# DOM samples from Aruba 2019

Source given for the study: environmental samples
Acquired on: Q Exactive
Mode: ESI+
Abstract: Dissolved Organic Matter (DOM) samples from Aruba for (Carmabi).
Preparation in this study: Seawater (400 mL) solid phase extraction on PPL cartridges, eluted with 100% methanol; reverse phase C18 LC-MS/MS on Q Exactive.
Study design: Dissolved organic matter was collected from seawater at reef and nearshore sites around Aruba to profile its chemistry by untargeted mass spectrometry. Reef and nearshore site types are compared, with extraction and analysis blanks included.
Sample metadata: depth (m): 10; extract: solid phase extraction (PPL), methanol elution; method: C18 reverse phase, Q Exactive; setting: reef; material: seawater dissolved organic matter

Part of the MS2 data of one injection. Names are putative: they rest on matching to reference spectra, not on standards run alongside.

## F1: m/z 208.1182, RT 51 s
strong (>30%): 88.0762 [C4H10NO+] 104.0710 [C4H10NO2+] 116.0709 [C5H10NO2+ (loss of C3H8O3)] 136.0618 144.0655 [C6H10NO3+ (loss of C2H8O2)] 148.0968 [C6H14NO3+ (loss of C2H4O2)] 208.1176 [precursor]
medium (5-30%): 79.0219 98.0605 [C5H8NO+] 99.0445 [C5H7O2+] 127.0755 [C7H11O2+ (loss of CH7NO3)] 142.0863 [C7H12NO2+ (loss of CH6O3)] 173.0809 [C8H13O4+ (loss of H2O + NH3)] 190.1074 [C8H16NO4+ (loss of H2O)]
-> Composition C8H18NO5+; not identified further.

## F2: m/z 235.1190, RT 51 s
strong (>30%): 235.1197 [precursor]
medium (5-30%): 110.0716 [C5H8N3+] 131.0493 [C9H7O+] 162.1027 [C9H12N3+ (loss of C2H3NO2)]
weak (<5%): 82.0531 84.0452 [C4H6NO+] 86.0608 119.0493 [C8H7O+] 138.0660 [C6H8N3O+ (loss of C5H7NO)] 149.0601 166.0612 [C7H8N3O2+ (loss of C4H7N)] 167.0702 207.1241 [C10H15N4O+ (loss of CO)] 217.1108
-> Composition C11H15N4O2+; not identified further. Class: Carboxylic acids and derivatives.

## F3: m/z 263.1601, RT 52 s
strong (>30%): 154.0862 [C8H12NO2+] 172.0968 [C8H14NO3+ (loss of C3H9NO2)] 263.1602 [precursor]
medium (5-30%): 246.1335 [C11H20NO5+ (loss of NH3)]
-> Ion C11H23N2O5+, likely [M+H]+ of C11H22N2O5; structure open.

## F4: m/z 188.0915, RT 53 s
strong (>30%): 188.0918 [precursor]
medium (5-30%): 84.0450 [C4H6NO+] 84.0814 [C5H10N+] 102.0917 [C5H12NO+ (loss of C3H2O3)] 128.0708 [C6H10NO2+ (loss of C2H4O2)] 130.0864 [C6H12NO2+ (loss of C2H2O2)] 142.0499 [C6H8NO3+ (loss of C2H6O)] 170.0812 [C8H12NO3+ (loss of H2O)]
weak (<5%): 86.0607 [C4H8NO+] 110.0604 [C6H8NO+ (loss of C2H6O3)] 111.0445 [C6H7O2+ (loss of C2H7NO2)] 114.0553 [C5H8NO2+ (loss of C3H6O2)] 142.0864 [C7H12NO2+ (loss of CH2O2)] 143.0812
-> Ion C8H14NO4+, likely [M+H]+ of C8H13NO4; structure open.

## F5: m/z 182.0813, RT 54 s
strong (>30%): 123.0443 [C7H7O2+ (loss of C2H5NO)] 136.0758 [C8H10NO+ (loss of CH2O2)] 165.0547 [C9H9O3+ (loss of NH3)]
medium (5-30%): 91.0548 [C7H7+ (loss of C2H5NO3)] 95.0497 [C6H7O+ (loss of C3H5NO2)] 119.0494 [C8H7O+ (loss of CH5NO2)] 147.0441 [C9H7O2+ (loss of H2O + NH3)] 182.0811 [precursor]
weak (<5%): 103.0394 164.0704
-> C9H11NO3, seen as [M+H]+. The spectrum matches Tyrosine, NC(Cc1ccc(O)cc1)C(=O)O (MSI level 2).

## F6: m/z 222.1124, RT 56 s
strong (>30%): 222.1125 [precursor]
medium (5-30%): 86.0970 [C5H12N+] 104.0709 [C4H10NO2+] 204.1016 [C12H14NO2+ (loss of H2O)]
weak (<5%): 91.0547 [C7H7+] 112.0759 [C6H10NO+] 113.0598 [C6H9O2+] 130.0865 [C6H12NO2+ (loss of C6H4O)] 158.0813 [C7H12NO3+ (loss of C5H4)] 162.0911 [C10H12NO+ (loss of C2H4O2)] 162.1126 176.0706 [C10H10NO2+ (loss of C2H6O)] 176.1068 [C11H14NO+ (loss of CH2O2)] 204.0655
-> Ion C12H16NO3+, likely [M+H]+ of C12H15NO3; structure open.

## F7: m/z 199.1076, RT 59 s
strong (>30%): 125.0711 [C6H9N2O+ (loss of C3H6O2)] 153.1022 [C8H13N2O+ (loss of CH2O2)] 181.0974 [C9H13N2O2+ (loss of H2O)] 199.1077 [precursor]
medium (5-30%): 84.0449 [C4H6NO+] 97.0764 [C5H9N2+] 98.0604 [C5H8NO+] 106.9923 112.0763 [C6H10NO+ (loss of C3H5NO2)] 113.0715 [C5H9N2O+ (loss of C4H6O2)] 125.0027 140.0706 [C7H10NO2+ (loss of C2H5NO)] 157.0970 [C7H13N2O2+ (loss of C2H2O)] 158.0027
-> Composition C9H15N2O3+; not identified further.

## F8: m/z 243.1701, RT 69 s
strong (>30%): 98.0968 [C6H12N+] 225.1596 [C12H21N2O2+ (loss of H2O)] 226.1437 [C12H20NO3+ (loss of NH3)] 243.1715 [precursor]
medium (5-30%): 79.0547 [C6H7+] 81.0704 [C6H9+] 116.0709 [C5H10NO2+] 116.1072 [C6H14NO+] 140.0706 [C7H10NO2+] 196.1331 [C11H18NO2+ (loss of CH5NO)] 201.1231 [C9H17N2O3+ (loss of C3H6)] 207.1492 [C12H19N2O+ (loss of 2 H2O)] 208.1322 225.1273
-> Composition C12H23N2O3+; not identified further.

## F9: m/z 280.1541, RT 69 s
strong (>30%): 280.1552 [precursor]
medium (5-30%): 100.1125 [C6H14N+]
weak (<5%): 121.0651 [C8H9O+] 216.1022 [C13H14NO2+ (loss of C2H8O2)] 218.0823 [C12H12NO3+ (loss of C3H10O)] 220.0977 [C12H14NO3+ (loss of C3H8O)] 234.1146 234.1498 [C14H20NO2+ (loss of CH2O2)] 244.0968 244.1343 [C15H18NO2+ (loss of 2 H2O)] 262.0706 262.1090 262.1468 263.1029
-> Composition C15H22NO4+; not identified further.

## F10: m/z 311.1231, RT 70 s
strong (>30%): 293.1134 [C14H17N2O5+ (loss of H2O)] 311.1242 [precursor]
medium (5-30%): 86.0971 [C5H12N+] 100.1126 [C6H14N+] 122.0715 123.0796 124.0760 [C7H10NO+] 247.1095 248.0918 [C13H14NO4+ (loss of CH5NO2)] 265.1188 [C13H17N2O4+ (loss of CH2O2)] 275.1024 [C14H15N2O4+ (loss of 2 H2O)] 276.0872 [C14H14NO5+ (loss of H2O + NH3)] 293.1556 294.0945
-> Composition C14H19N2O6+; not identified further.

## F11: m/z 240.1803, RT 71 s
strong (>30%): 89.0602 [C4H9O2+] 133.0860 195.1229 [C8H19O5+ (loss of C2H7N)]
medium (5-30%): 85.0290 [C4H5O2+] 99.0445 [C5H7O2+] 103.0394 [C4H7O3+] 107.0707 [C4H11O3+] 151.0964 [C6H15O4+ (loss of C4H11NO)] 177.1125 [C8H17O4+ (loss of C2H9NO)] 222.0757 222.1096 222.1480
weak (<5%): 194.0808 223.1085
-> Ion C10H26NO5+, likely [M+NH4]+ of C10H22O5; structure open.
Structure candidates for C10H22O5 [M+NH4]+, most likely first: 43% 3,6,9,12-Tetraoxatetradecan-1-ol, CCOCCOCCOCCOCCO; 57% other

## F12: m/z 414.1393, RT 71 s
strong (>30%): 100.1125 333.0985 361.0934 [C18H17O8+ (loss of 2 H2O + NH3)] 379.1011 397.1136 [C18H21O10+ (loss of NH3)]
medium (5-30%): 287.0923 [C16H15O5+] 305.1043 315.0873 [C17H15O6+ (loss of CH9NO4)] 315.1236 333.1349 343.0833 351.1081 [C17H19O8+ (loss of CH5NO2)] 361.1306 379.1460
-> Composition C18H24NO10+; not identified further.

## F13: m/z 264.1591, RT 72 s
strong (>30%): 144.0656 [C6H10NO3+] 264.1598 [precursor]
medium (5-30%): 246.1126
weak (<5%): 100.1126 [C6H14N+] 125.0598 134.0815 190.0714 218.0816 218.1178 [C13H16NO2+ (loss of C2H6O)] 220.1339 229.0707 246.1518
-> Composition C15H22NO3+; not identified further.

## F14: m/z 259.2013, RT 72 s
strong (>30%): 112.0760 [C6H10NO+] 259.2015 [precursor]
medium (5-30%): 100.1125 [C6H14N+] 130.0862 [C6H12NO2+]
weak (<5%): 172.1331 [C9H18NO2+ (loss of C4H9NO)] 189.1600 200.1284 [C10H18NO3+ (loss of C3H9N)]
-> Composition C13H27N2O3+; not identified further.

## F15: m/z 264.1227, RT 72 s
strong (>30%): 144.0656 [C6H10NO3+] 264.1238 [precursor]
medium (5-30%): 190.0712 246.1119 [C14H16NO3+ (loss of H2O)]
weak (<5%): 100.1127 [C6H14N+] 134.0811 202.1234 204.1023 218.1178 [C13H16NO2+ (loss of CH2O2)] 229.0707 246.1497
-> Ion C14H18NO4+, likely [M+H]+ of C14H17NO4; structure open.
Structure candidates for C14H17NO4 [M+H]+, most likely first: 31% 2-morpholin-4-yl-4-oxo-4-phenylbutanoic acid, O=C(CC(C(=O)O)N1CCOCC1)c1ccccc1; 69% other

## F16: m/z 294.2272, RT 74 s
strong (>30%): 100.1125 [C6H14N+]
medium (5-30%): 83.0861 [C6H11+]
-> Ion C14H32NO5+, likely [M+H]+ of C14H31NO5; structure open.
Structure candidates for C14H31NO5 [M+H]+, most likely first: 14% NCCCCCCOCCOCCOCCOCCO (in silico); 86% other

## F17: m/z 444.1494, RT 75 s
strong (>30%): 100.1125 363.1081 [C18H19O8+ (loss of CH7NO3)] 391.1021 [C19H19O9+ (loss of 2 H2O + NH3)] 409.1172
medium (5-30%): 299.0929 317.1028 [C17H17O6+] 327.0867 [C18H15O6+] 345.0976 [C18H17O7+ (loss of CH9NO4)] 373.0915 [C19H17O8+ (loss of H9NO3)] 373.1302 381.1207 391.0622 409.0727 427.1245 [C19H23O11+ (loss of NH3)]
-> Composition C19H26NO11+; not identified further.

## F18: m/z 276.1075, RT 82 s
strong (>30%): 138.0550 [C7H8NO2+]
medium (5-30%): 96.0449 [C5H6NO+] 98.0605 [C5H8NO+] 126.0552 [C6H8NO2+] 144.0656 [C6H10NO3+] 168.0654 [C8H10NO3+] 186.0761 [C8H12NO4+ (loss of C3H6O3)]
weak (<5%): 84.0448
-> Composition C11H18NO7+; not identified further.

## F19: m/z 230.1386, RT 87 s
strong (>30%): 102.0554 [C4H8NO2+] 162.0761 [C6H12NO4+ (loss of C5H8)]
medium (5-30%): 116.0709 [C5H10NO2+] 170.1173 [C9H16NO2+ (loss of C2H4O2)] 230.1383 [precursor]
weak (<5%): 184.0962 212.0911
-> Ion C11H20NO4+, likely [M+H]+ of C11H19NO4; structure open. Class: Carboxylic acids and derivatives.

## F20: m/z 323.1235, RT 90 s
strong (>30%): 305.1131 [C15H17N2O5+ (loss of H2O)] 323.1244 [precursor]
medium (5-30%): 124.0760 [C7H10NO+] 189.0919 [C12H13O2+] 234.1130 [C13H16NO3+ (loss of C2H3NO3)] 259.1062 [C11H17NO6+•] 261.1242 [C14H17N2O3+ (loss of CH2O3)] 263.1029 [C13H15N2O4+ (loss of C2H4O2)] 277.1183 [C14H17N2O4+ (loss of CH2O2)] 279.1360 287.1017 305.0748 305.1492 306.0990
-> Composition C15H19N2O6+; not identified further.
